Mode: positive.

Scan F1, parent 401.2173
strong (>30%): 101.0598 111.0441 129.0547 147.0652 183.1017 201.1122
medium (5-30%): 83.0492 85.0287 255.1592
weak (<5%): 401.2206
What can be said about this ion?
Composition C20H33O8+; not identified further. Class: Carboxylic acids and derivatives. (p = 1.00). Retention 782 s.
Fragment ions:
m/z 83.0492 C5H7O+
m/z 85.0287 C4H5O2+
m/z 101.0598 C5H9O2+
m/z 111.0441 C6H7O2+
m/z 129.0547 C6H9O3+
m/z 147.0652 C6H11O4+
m/z 183.1017 C10H15O3+
m/z 201.1122 C10H17O4+
m/z 255.1592 C14H23O4+ loss of C6H10O4
m/z 401.2206 precursor

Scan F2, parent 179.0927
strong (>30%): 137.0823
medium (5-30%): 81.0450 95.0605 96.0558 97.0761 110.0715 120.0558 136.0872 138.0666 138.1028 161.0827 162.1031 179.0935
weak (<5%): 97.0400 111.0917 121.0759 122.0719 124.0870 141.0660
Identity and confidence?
Composition C8H11N4O+; not identified further. (p = 0.96). Retention 782 s.
Fragment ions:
m/z 81.0450 C4H5N2+ loss of C4H6N2O
m/z 95.0605 C5H7N2+ loss of C3H4N2O
m/z 96.0558 C4H6N3+ loss of C4H5NO
m/z 97.0400 C4H5N2O+ loss of C4H6N2
m/z 97.0761 C5H9N2+ loss of C3H2N2O
m/z 110.0715 C5H8N3+ loss of C3H3NO
m/z 120.0558 C6H6N3+ loss of C2H5NO
m/z 121.0759 C7H9N2+ loss of CH2N2O
m/z 124.0870 C6H10N3+ loss of C2HNO
m/z 136.0872 C7H10N3+ loss of HNCO
m/z 137.0823 C6H9N4+ loss of C2H2O
m/z 138.0666 C6H8N3O+ loss of C2H3N
m/z 161.0827 C8H9N4+ loss of H2O
m/z 179.0935 precursor

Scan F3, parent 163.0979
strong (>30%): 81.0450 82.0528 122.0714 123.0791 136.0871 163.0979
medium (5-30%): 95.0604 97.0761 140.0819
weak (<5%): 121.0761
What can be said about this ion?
Composition C8H11N4+; not identified further. (p = 1.00). Retention 782 s.
Fragment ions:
m/z 81.0450 C4H5N2+ loss of C4H6N2
m/z 95.0604 C5H7N2+ loss of C3H4N2
m/z 97.0761 C5H9N2+ loss of C3H2N2
m/z 122.0714 C6H8N3+ loss of C2H3N
m/z 123.0791 C6H9N3+•
m/z 136.0871 C7H10N3+ loss of HCN
m/z 163.0979 precursor

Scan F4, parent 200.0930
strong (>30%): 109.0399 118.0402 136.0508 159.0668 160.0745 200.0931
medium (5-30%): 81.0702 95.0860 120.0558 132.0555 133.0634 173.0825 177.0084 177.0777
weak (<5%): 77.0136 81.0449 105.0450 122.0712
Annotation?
Composition C10H10N5+; not identified further. (p = 0.93). Retention 784 s.
Fragment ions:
m/z 118.0402 C6H4N3+ loss of C4H6N2
m/z 120.0558 C6H6N3+ loss of C4H4N2
m/z 122.0712 C6H8N3+ loss of C4H2N2
m/z 132.0555 C7H6N3+ loss of C3H4N2
m/z 133.0634 C7H7N3+•
m/z 159.0668 C8H7N4+ loss of C2H3N
m/z 160.0745 C8H8N4+•
m/z 173.0825 C9H9N4+ loss of HCN
m/z 200.0931 precursor

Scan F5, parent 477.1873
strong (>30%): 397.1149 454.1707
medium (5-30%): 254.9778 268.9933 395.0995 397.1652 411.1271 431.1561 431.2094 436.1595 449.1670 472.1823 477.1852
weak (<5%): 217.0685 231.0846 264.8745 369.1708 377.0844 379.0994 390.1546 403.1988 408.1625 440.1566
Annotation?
Unassigned. Retention 789 s.

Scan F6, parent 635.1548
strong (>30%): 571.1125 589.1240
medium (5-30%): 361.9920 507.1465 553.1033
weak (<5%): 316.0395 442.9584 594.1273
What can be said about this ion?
No confident match or formula. Retention 789 s.

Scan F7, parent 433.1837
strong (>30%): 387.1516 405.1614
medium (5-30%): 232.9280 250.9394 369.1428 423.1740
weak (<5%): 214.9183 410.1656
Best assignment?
Not annotated. Retention 790 s.

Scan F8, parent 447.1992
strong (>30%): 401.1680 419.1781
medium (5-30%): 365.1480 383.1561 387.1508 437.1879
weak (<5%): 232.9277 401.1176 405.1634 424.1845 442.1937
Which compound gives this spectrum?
Unassigned. Retention 790 s.

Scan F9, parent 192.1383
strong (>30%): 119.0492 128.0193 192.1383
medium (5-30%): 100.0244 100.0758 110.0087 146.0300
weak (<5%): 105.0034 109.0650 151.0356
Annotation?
Composition C12H18NO+; not identified further. Class: Benzene and substituted derivatives. (p = 1.00). Retention 791 s.
Fragment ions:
m/z 100.0758 C5H10NO+ loss of C7H8
m/z 119.0492 C8H7O+ loss of C4H11N
m/z 192.1383 precursor

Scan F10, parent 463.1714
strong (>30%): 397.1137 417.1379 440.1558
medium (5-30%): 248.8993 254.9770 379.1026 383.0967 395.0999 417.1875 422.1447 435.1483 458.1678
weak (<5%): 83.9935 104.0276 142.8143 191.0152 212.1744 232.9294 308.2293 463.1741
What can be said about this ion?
Unassigned. Retention 793 s.

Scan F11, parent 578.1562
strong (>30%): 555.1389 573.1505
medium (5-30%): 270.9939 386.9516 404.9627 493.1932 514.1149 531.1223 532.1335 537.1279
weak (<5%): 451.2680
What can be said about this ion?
No confident match or formula. Retention 793 s.

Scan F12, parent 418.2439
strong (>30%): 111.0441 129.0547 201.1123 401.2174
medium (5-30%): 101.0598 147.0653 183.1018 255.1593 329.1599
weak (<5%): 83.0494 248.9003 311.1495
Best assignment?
[M+NH4]+ of C20H32O8. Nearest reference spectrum (AA-BD)2 cylic, O=C1CCCCC(=O)OCCCCOC(=O)CCCCC(=O)OCCCCO1; the fit is partial, so an isomer is as likely. Retention 794 s.
Fragment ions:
m/z 83.0494 C5H7O+
m/z 101.0598 C5H9O2+
m/z 111.0441 C6H7O2+
m/z 129.0547 C6H9O3+
m/z 147.0653 C6H11O4+
m/z 183.1018 C10H15O3+
m/z 201.1123 C10H17O4+
m/z 255.1593 C14H23O4+ loss of C6H13NO4
m/z 401.2174 C20H33O8+ loss of NH3

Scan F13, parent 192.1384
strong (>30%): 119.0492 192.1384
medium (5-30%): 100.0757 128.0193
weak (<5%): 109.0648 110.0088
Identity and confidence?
Composition C12H18NO+; not identified further. Class: Benzene and substituted derivatives. (p = 1.00). Retention 796 s.
Fragment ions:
m/z 100.0757 C5H10NO+ loss of C7H8
m/z 119.0492 C8H7O+ loss of C4H11N
m/z 192.1384 precursor

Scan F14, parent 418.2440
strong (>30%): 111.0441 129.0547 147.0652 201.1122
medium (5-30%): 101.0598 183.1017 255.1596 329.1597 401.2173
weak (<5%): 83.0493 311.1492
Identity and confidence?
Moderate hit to (AA-BD)2 cylic, O=C1CCCCC(=O)OCCCCOC(=O)CCCCC(=O)OCCCCO1; C20H32O8 as [M+NH4]+. The formula is firmer than the structure. Retention 799 s.
Fragment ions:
m/z 83.0493 C5H7O+
m/z 101.0598 C5H9O2+
m/z 111.0441 C6H7O2+
m/z 129.0547 C6H9O3+
m/z 147.0652 C6H11O4+
m/z 183.1017 C10H15O3+
m/z 201.1122 C10H17O4+
m/z 255.1596 C14H23O4+ loss of C6H13NO4
m/z 401.2173 C20H33O8+ loss of NH3

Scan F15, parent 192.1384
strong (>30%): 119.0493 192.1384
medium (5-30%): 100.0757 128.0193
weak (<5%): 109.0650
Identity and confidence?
Composition C12H18NO+; not identified further. Class: Benzene and substituted derivatives. (p = 1.00). Retention 801 s.
Fragment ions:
m/z 100.0757 C5H10NO+ loss of C7H8
m/z 119.0493 C8H7O+ loss of C4H11N
m/z 192.1384 precursor

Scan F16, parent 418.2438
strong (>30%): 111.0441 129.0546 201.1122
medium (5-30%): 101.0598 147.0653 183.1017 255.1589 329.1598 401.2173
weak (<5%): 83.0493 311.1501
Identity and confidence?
Level 3: C20H32O8 | [M+NH4]+ | (AA-BD)2 cylic or isomer | O=C1CCCCC(=O)OCCCCOC(=O)CCCCC(=O)OCCCCO1. Retention 805 s.
Fragment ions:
m/z 83.0493 C5H7O+
m/z 101.0598 C5H9O2+
m/z 111.0441 C6H7O2+
m/z 129.0546 C6H9O3+
m/z 147.0653 C6H11O4+
m/z 183.1017 C10H15O3+
m/z 201.1122 C10H17O4+
m/z 255.1589 C14H23O4+ loss of C6H13NO4
m/z 401.2173 C20H33O8+ loss of NH3

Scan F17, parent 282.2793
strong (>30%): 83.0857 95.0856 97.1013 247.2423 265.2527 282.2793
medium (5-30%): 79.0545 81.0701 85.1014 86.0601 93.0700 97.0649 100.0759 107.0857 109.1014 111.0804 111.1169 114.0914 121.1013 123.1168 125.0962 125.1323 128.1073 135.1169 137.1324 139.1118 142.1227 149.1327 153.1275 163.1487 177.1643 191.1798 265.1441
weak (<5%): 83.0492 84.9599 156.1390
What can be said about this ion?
[M+H]+ of FA 18:1 amide, C18H35NO; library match, given at the level the spectrum supports. Retention 805 s.
Fragment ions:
m/z 81.0701 C6H9+
m/z 83.0492 C5H7O+ loss of C13H29N
m/z 83.0857 C6H11+ loss of C12H25NO
m/z 85.1014 C6H13+ loss of C12H23NO
m/z 86.0601 C4H8NO+ loss of C14H28
m/z 93.0700 C7H9+ loss of C11H27NO
m/z 95.0856 C7H11+ loss of C11H25NO
m/z 97.0649 C6H9O+ loss of C12H27N
m/z 97.1013 C7H13+ loss of C11H23NO
m/z 100.0759 C5H10NO+ loss of C13H26
m/z 107.0857 C8H11+ loss of C10H25NO
m/z 109.1014 C8H13+ loss of C10H23NO
m/z 111.0804 C7H11O+ loss of C11H25N
m/z 111.1169 C8H15+ loss of C10H21NO
m/z 114.0914 C6H12NO+ loss of C12H24
m/z 121.1013 C9H13+ loss of C9H23NO
m/z 123.1168 C9H15+ loss of C9H21NO
m/z 125.0962 C8H13O+ loss of C10H23N
m/z 125.1323 C9H17+ loss of C9H19NO
m/z 128.1073 C7H14NO+ loss of C11H22
m/z 135.1169 C10H15+ loss of C8H21NO
m/z 137.1324 C10H17+ loss of C8H19NO
m/z 139.1118 C9H15O+ loss of C9H21N
m/z 142.1227 C8H16NO+ loss of C10H20
m/z 149.1327 C11H17+ loss of C7H19NO
m/z 153.1275 C10H17O+ loss of C8H19N
m/z 156.1390 C9H18NO+ loss of C9H18
m/z 247.2423 C18H31+ loss of H2O + NH3
m/z 265.2527 C18H33O+ loss of NH3
m/z 282.2793 precursor

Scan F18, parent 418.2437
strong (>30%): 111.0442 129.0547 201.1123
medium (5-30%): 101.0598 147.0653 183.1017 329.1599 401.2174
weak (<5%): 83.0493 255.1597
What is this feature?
[M+NH4]+ of C20H32O8. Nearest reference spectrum (AA-BD)2 cylic, O=C1CCCCC(=O)OCCCCOC(=O)CCCCC(=O)OCCCCO1; the fit is partial, so an isomer is as likely. Retention 810 s.
Fragment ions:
m/z 83.0493 C5H7O+
m/z 101.0598 C5H9O2+
m/z 111.0442 C6H7O2+
m/z 129.0547 C6H9O3+
m/z 147.0653 C6H11O4+
m/z 183.1017 C10H15O3+
m/z 201.1123 C10H17O4+
m/z 255.1597 C14H23O4+ loss of C6H13NO4
m/z 401.2174 C20H33O8+ loss of NH3

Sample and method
Source given for the study: environmental samples
Mass spectrometer: Q Exactive
Study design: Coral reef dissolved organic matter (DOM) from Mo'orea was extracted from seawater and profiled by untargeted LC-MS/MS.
Setting: coral reef, Mo'orea
Method: Q Exactive LC-MS/MS, PPL extract
Material: seawater DOM (PPL extract)
Project: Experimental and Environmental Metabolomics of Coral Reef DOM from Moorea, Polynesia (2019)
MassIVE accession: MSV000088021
